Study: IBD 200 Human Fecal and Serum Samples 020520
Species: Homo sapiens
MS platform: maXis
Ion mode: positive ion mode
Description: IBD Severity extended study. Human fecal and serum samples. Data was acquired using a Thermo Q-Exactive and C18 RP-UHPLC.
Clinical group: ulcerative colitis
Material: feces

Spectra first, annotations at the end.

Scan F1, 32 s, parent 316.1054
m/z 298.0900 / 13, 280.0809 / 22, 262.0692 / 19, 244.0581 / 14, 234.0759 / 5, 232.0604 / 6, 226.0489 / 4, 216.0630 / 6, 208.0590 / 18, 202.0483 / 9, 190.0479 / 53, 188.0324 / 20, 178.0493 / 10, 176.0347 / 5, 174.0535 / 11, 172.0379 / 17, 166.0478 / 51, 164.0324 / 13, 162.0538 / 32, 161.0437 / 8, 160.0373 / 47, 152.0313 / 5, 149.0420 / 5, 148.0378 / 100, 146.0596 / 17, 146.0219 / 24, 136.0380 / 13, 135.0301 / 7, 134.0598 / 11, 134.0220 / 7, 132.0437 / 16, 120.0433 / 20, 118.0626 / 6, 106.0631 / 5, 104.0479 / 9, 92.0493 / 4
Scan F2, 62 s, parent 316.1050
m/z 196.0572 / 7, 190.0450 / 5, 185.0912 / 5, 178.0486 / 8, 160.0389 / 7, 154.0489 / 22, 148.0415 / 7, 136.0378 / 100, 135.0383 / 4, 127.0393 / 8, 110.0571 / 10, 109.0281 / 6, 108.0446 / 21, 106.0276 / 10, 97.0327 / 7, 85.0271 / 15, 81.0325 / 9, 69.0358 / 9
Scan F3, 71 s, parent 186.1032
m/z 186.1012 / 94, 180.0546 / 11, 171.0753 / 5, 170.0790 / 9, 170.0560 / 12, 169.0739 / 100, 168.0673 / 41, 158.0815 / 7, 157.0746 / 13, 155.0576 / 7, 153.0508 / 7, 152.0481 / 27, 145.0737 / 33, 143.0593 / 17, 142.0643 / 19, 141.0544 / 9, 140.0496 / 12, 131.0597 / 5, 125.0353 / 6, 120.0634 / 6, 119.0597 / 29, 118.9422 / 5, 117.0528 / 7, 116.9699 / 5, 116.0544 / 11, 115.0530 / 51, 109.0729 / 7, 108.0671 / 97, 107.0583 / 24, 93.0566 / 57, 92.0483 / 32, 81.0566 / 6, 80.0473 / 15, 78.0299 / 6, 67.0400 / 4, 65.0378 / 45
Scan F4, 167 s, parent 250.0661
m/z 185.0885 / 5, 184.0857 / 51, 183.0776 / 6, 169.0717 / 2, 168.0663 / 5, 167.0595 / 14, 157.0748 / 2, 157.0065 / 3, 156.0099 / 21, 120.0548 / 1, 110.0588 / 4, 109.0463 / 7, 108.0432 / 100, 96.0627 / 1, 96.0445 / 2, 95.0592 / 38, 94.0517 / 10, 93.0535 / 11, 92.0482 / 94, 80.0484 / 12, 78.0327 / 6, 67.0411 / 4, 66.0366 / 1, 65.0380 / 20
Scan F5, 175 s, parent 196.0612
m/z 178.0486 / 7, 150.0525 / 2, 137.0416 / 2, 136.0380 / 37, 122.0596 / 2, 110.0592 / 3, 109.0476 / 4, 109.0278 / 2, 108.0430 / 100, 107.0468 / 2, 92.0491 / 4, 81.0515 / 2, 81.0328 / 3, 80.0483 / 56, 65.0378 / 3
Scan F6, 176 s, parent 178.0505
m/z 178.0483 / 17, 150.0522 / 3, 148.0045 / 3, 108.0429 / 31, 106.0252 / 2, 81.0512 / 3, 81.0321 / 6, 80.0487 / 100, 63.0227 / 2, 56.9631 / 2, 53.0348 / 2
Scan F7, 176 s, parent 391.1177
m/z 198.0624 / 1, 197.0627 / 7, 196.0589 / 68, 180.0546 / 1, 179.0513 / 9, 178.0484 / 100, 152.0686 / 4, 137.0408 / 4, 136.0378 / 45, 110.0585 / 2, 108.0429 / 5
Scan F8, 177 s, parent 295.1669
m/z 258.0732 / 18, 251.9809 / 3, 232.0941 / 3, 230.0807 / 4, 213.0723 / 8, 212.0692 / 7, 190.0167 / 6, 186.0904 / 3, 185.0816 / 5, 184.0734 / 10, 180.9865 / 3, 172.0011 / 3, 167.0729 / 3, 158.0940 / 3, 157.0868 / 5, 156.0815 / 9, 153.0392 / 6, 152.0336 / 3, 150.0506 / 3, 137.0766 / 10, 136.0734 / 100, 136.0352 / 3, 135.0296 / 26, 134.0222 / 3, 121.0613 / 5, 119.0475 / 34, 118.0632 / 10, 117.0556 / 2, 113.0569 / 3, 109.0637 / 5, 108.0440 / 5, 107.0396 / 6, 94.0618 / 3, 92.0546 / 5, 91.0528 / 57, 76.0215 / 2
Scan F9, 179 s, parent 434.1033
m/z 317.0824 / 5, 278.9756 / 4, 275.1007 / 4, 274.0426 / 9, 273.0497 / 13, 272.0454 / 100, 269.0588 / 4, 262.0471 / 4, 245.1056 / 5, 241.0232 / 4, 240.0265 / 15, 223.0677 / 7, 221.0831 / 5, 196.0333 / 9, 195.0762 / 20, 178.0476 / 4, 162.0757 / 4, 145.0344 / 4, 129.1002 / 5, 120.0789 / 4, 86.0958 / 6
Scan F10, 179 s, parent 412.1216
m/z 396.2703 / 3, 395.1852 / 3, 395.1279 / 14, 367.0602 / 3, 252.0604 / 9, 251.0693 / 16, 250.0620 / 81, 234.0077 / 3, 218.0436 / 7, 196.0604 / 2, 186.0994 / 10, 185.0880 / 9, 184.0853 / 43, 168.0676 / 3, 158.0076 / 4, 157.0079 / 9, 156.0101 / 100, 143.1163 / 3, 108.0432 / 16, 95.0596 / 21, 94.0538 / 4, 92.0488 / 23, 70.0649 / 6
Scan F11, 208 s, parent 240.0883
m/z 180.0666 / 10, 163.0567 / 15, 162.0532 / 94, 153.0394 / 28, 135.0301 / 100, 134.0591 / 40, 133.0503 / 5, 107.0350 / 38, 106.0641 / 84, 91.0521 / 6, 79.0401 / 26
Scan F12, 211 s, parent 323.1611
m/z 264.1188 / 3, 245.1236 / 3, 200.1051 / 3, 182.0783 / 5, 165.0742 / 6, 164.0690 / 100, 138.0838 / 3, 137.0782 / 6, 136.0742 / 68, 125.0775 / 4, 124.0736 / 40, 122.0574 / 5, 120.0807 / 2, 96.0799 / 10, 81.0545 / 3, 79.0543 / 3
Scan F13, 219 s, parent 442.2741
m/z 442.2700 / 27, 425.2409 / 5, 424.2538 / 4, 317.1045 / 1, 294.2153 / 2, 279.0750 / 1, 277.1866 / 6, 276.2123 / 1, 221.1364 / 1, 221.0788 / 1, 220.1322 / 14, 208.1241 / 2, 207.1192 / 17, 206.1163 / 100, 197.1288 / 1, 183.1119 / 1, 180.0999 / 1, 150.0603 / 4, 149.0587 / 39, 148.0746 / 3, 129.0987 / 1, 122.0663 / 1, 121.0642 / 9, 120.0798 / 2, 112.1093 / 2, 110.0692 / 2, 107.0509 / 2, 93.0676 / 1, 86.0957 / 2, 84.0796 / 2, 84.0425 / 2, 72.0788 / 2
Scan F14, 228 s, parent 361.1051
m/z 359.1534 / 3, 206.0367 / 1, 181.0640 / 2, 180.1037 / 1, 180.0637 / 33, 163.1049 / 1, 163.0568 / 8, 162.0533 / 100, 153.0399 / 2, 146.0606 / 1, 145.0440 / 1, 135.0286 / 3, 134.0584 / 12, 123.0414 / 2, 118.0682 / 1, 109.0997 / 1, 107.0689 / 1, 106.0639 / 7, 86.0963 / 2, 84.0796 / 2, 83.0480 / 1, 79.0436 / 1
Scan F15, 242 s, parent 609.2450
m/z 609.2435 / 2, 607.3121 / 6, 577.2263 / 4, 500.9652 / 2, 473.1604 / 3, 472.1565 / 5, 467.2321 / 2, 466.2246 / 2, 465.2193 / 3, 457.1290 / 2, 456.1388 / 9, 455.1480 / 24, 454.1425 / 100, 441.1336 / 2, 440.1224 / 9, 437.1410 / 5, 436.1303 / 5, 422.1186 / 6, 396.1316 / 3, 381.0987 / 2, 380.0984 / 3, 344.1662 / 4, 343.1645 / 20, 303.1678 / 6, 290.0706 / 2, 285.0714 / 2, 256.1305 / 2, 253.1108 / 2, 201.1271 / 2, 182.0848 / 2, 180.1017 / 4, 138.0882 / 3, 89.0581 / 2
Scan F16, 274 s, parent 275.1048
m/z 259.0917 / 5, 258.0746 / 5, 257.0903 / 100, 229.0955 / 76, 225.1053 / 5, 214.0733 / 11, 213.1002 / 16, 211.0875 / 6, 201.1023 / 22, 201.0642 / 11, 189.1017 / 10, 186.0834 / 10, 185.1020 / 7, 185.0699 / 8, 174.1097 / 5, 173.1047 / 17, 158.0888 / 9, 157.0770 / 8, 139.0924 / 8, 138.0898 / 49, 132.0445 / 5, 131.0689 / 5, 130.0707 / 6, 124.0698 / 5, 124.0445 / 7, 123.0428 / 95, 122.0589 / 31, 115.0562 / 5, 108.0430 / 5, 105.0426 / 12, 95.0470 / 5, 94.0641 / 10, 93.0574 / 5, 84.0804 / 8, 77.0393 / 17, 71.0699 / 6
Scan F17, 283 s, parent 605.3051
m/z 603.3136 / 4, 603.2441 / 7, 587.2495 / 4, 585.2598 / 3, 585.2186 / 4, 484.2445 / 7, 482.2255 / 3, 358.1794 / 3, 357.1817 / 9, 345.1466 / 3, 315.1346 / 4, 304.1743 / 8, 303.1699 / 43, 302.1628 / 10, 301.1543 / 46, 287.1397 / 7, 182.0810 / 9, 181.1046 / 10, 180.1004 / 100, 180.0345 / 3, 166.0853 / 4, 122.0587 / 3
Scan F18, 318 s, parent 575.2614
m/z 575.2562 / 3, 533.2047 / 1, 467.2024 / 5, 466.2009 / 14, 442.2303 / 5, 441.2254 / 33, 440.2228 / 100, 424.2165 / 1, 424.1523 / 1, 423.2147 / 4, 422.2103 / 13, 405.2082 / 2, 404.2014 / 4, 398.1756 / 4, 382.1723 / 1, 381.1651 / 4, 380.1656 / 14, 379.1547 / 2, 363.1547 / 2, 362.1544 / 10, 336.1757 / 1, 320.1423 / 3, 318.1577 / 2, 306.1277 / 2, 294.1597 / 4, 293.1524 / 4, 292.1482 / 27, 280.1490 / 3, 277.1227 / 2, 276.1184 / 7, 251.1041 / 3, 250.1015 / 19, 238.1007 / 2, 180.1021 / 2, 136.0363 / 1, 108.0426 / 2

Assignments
F1 (316.1054): Likely formula C13H17NO8 ([M+H]+, ion C13H18NO8+). Estimated probability 0.99.
Structure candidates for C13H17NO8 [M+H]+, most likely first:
  11% O=C(O)c1cccc(O)c1NCC(=O)C(O)C(O)C(O)CO (in silico)
  4% O=C(O)c1cccc(O)c1NCC1(O)OC(CO)C(O)C1O (in silico)
  85% other
Annotated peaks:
  298.0900 C13H16NO7+ loss of H2O
  262.0692 C13H12NO5+ loss of 3 H2O
  244.0581 C13H10NO4+ loss of H8O4
  216.0630 C12H10NO3+
  208.0590 C10H10NO4+
  202.0483 C11H8NO3+
  190.0479 C10H8NO3+
  188.0324 C10H6NO3+
  174.0535 C10H8NO2+
  172.0379 C10H6NO2+
  166.0478 C8H8NO3+
  164.0324 C8H6NO3+
  162.0538 C9H8NO2+
  161.0437 C6H9O5+
  160.0373 C9H6NO2+
  148.0378 C8H6NO2+
  146.0596 C9H8NO+
  136.0380 C7H6NO2+
  134.0220 C7H4NO2+
  132.0437 C8H6NO+
  120.0433 C7H6NO+
  104.0479 C7H6N+
  92.0493 C6H6N+
F2 (316.1050): Likely formula C13H17NO8 ([M+H]+, ion C13H18NO8+).
Structure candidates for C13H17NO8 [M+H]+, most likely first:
  17% O=C(O)c1cc(NC2OC(CO)C(O)C(O)C2O)ccc1O
  4% O=C(O)c1cccc(O)c1NC1OC(CO)C(O)C(O)C1O (in silico)
  79% other
Annotated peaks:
  178.0486 C9H8NO3+
  154.0489 C7H8NO3+
  136.0378 C7H6NO2+
  109.0281 C6H5O2+
  106.0276 C6H4NO+
  85.0271 C4H5O2+
  81.0325 C5H5O+
F3 (186.1032): Composition C11H12N3+; not identified further. Estimated probability 1.00.
Annotated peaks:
  186.1012 C11H12N3+ (precursor)
  169.0739 C11H9N2+ loss of NH3
  168.0673 C11H8N2+•
  157.0746 C10H9N2+ loss of CH3N
  145.0737 C9H9N2+ loss of C2H3N
  143.0593 C9H7N2+ loss of C2H5N
  142.0643 C10H8N+ loss of CH4N2
  131.0597 C8H7N2+ loss of C3H5N
  119.0597 C7H7N2+ loss of C4H5N
  115.0530 C9H7+ loss of C2H5N3
  108.0671 C6H8N2+•
  107.0583 C6H7N2+ loss of C5H5N
  93.0566 C6H7N+•
  92.0483 C6H6N+ loss of C5H6N2
  65.0378 C5H5+
F4 (250.0661): [M+H]+ of Sulfapyridine (C11H11N3O2S); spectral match. c1ccnc(NS(=O)(=O)c2ccc(N)cc2)c1.
Annotated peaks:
  184.0857 C11H10N3+ loss of H2O2S
  167.0595 C11H7N2+ loss of H5NO2S
  157.0748 C10H9N2+ loss of CH3NO2S
  156.0099 C6H6NO2S+ loss of C5H6N2
  120.0548 C6H6N3+
  110.0588 C6H8NO+
  108.0432 C6H6NO+
  95.0592 C5H7N2+
  92.0482 C6H6N+
  80.0484 C5H6N+
  65.0380 C5H5+
F5 (196.0612): Composition C9H10NO4+; not identified further. Class: Benzene and substituted derivatives. Estimated probability 1.00.
Annotated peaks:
  178.0486 C9H8NO3+ loss of H2O
  136.0380 C7H6NO2+ loss of C2H4O2
  108.0430 C6H6NO+ loss of C3H4O3
  80.0483 C5H6N+
F6 (178.0505): Composition C9H8NO3+; not identified further.
Structure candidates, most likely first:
  30% N-Acetyl Mesalazine, CC(=O)Nc1ccc(O)c(C(=O)O)c1 as [M+H-H2O]+
  19% 4-(furan-2-ylmethylidene)-2-methyl-1,3-oxazol-5-one, CC1=NC(=Cc2ccco2)C(=O)O1 as [M+H]+
  3% 2-acetyl-6H-furo[2,3-b]pyrrole-5-carbaldehyde, CC(=O)c1cc2cc(C=O)[nH]c2o1 as [M+H]+
  3% 4-(furan-3-ylmethylidene)-2-methyl-1,3-oxazol-5-one, CC1=NC(=Cc2ccoc2)C(=O)O1 as [M+H]+
  45% other
Annotated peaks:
  178.0483 C9H8NO3+ (precursor)
  108.0429 C6H6NO+ loss of C3H2O2
  81.0321 C5H5O+ loss of C4H3NO2
  80.0487 C5H6N+ loss of C4H2O3
F7 (391.1177): Composition C18H19N2O8+; not identified further. Class: Benzene and substituted derivatives.
Annotated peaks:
  196.0589 C9H10NO4+
  178.0484 C9H8NO3+
  152.0686 C8H10NO2+
  136.0378 C7H6NO2+
  108.0429 C6H6NO+
F8 (295.1669): Likely formula C15H22N2O4 ([M+H]+, ion C15H23N2O4+). Class: Carboxylic acids and derivatives. Estimated probability 0.94.
Annotated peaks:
  184.0734 C12H10NO+
  136.0734 C8H10NO+
  135.0296 C7H5NO2+•
  119.0475 C8H7O+
  118.0632 C8H8N+
  109.0637 C7H9O+
  108.0440 C6H6NO+
  91.0528 C7H7+
F9 (434.1033): Likely formula C17H21N3O7S ([M+Na]+, ion C17H21N3NaO7S+). This ion alone may not settle the call. Estimated probability 0.92.
Annotated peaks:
  274.0426 C12H8N3O5+
  269.0588 C14H14NaO2S+
  245.1056 C12H18N2NaS+
  223.0677 C8H12N2NaO4+
  221.0831 C9H17O4S+
  196.0333 C7H6N3O4+
  195.0762 C12H12NaO+
  129.1002 C6H13N2O+
  120.0789 C8H10N+
  86.0958 C5H12N+
F10 (412.1216): Likely formula C17H21N3O7S ([M+H]+, ion C17H22N3O7S+).
Structure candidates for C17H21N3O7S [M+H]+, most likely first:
  25% O=S(=O)(Nc1ccccn1)c1ccc(NC2OC(CO)C(O)C(O)C2O)cc1
  5% Nc1ccc(S(=O)(=O)N(c2ccccn2)C2OC(CO)C(O)C(O)C2O)cc1 (in silico)
  70% other
Annotated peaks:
  251.0693 C11H13N3O2S+•
  250.0620 C11H12N3O2S+
  218.0436 C11H8NO4+
  184.0853 C11H10N3+
  158.0076 C5H4NO5+
  156.0101 C6H6NO2S+
  108.0432 C6H6NO+
  95.0596 C5H7N2+
  92.0488 C6H6N+
  70.0649 C4H8N+
F11 (240.0883): Likely formula C11H13NO5 ([M+H]+, ion C11H14NO5+). Class: Carboxylic acids and derivatives.
Annotated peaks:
  162.0532 C9H8NO2+ loss of C2H6O3
  135.0301 C7H5NO2+•
  134.0591 C8H8NO+
  107.0350 C6H5NO+•
  106.0641 C7H8N+
  79.0401 C5H5N+•
F12 (323.1611): Composition C16H23N2O5+; not identified further. Estimated probability 0.98.
Annotated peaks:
  164.0690 C9H10NO2+
  136.0742 C8H10NO+
  124.0736 C7H10NO+
  96.0799 C6H10N+
F13 (442.2741): Likely formula C25H35N3O4 ([M+H]+, ion C25H36N3O4+).
Structure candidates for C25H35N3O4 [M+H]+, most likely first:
  14% O=C(CCc1ccccc1O)NCCCCNCCCNC(=O)CCc1ccccc1O (in silico)
  86% other
Annotated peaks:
  442.2700 C25H36N3O4+ (precursor)
  425.2409 C25H33N2O4+ loss of NH3
  206.1163 C12H16NO2+
  149.0587 C9H9O2+
  121.0642 C8H9O+
F14 (361.1051): Likely formula C17H16N2O7 ([M+H]+, ion C17H17N2O7+).
Annotated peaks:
  180.0637 C9H10NO3+
  162.0533 C9H8NO2+
  134.0584 C8H8NO+
  106.0639 C7H8N+
F15 (609.2450): Level 4: C33H34F2N2O7 | [M+H]+.
Annotated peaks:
  577.2263 C32H34FN2O7+ loss of CHF
  454.1425 C25H22F2NO5+
  436.1303 C25H20F2NO4+
  422.1186 C23H20NO7+
F16 (275.1048): Likely formula C14H14N2O4 ([M+H]+, ion C14H15N2O4+).
Annotated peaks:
  258.0746 C14H12NO4+ loss of NH3
  257.0903 C14H13N2O3+ loss of H2O
  229.0955 C13H13N2O2+ loss of CH2O2
  213.1002 C13H13N2O+ loss of CH2O3
  201.0642 C11H9N2O2+ loss of C3H6O2
  185.0699 C11H9N2O+ loss of C3H6O3
  173.1047 C11H13N2+
  138.0898 C8H12NO+
  131.0689 C6H11O3+
  123.0428 C7H7O2+
  122.0589 C7H8NO+
  108.0430 C6H6NO+
  94.0641 C6H8N+
  84.0804 C5H10N+
F17 (605.3051): Likely formula C33H40N4O7 ([M+H]+, ion C33H41N4O7+). Class: Tetrapyrroles and derivatives. Estimated probability 0.91.
Annotated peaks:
  484.2445 C31H34NO4+
  357.1817 C25H25O2+
  302.1628 C20H20N3+
  287.1397 C21H19O+
  180.1004 C10H14NO2+
F18 (575.2614): para-Hydroxyatorvastatin, CC(C)c1c(C(=O)Nc2ccc(O)cc2)c(-c2ccccc2)c(-c2ccc(F)cc2)n1CCC(O)CC(O)CC(=O)O or a close isomer (C33H35FN2O6, [M+H]+). Estimated probability 0.98.
Structure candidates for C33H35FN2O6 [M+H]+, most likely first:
  49% para-Hydroxyatorvastatin, CC(C)c1c(C(=O)Nc2ccc(O)cc2)c(-c2ccccc2)c(-c2ccc(F)cc2)n1CCC(O)CC(O)CC(=O)O
  12% ortho-Hydroxyatorvastatin, CC(C)c1c(C(=O)Nc2ccccc2O)c(-c2ccccc2)c(-c2ccc(F)cc2)n1CCC(O)CC(O)CC(=O)O
  39% other
Annotated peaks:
  575.2562 C33H36FN2O6+ (precursor)
  466.2009 C30H27FN2O2+•
  440.2228 C29H29FN2O+•
  422.2103 C26H29FNO3+
  404.2014 C22H30NO6+
  380.1656 C26H21FN2+•
  362.1544 C19H24NO6+
  292.1482 C20H19FN+
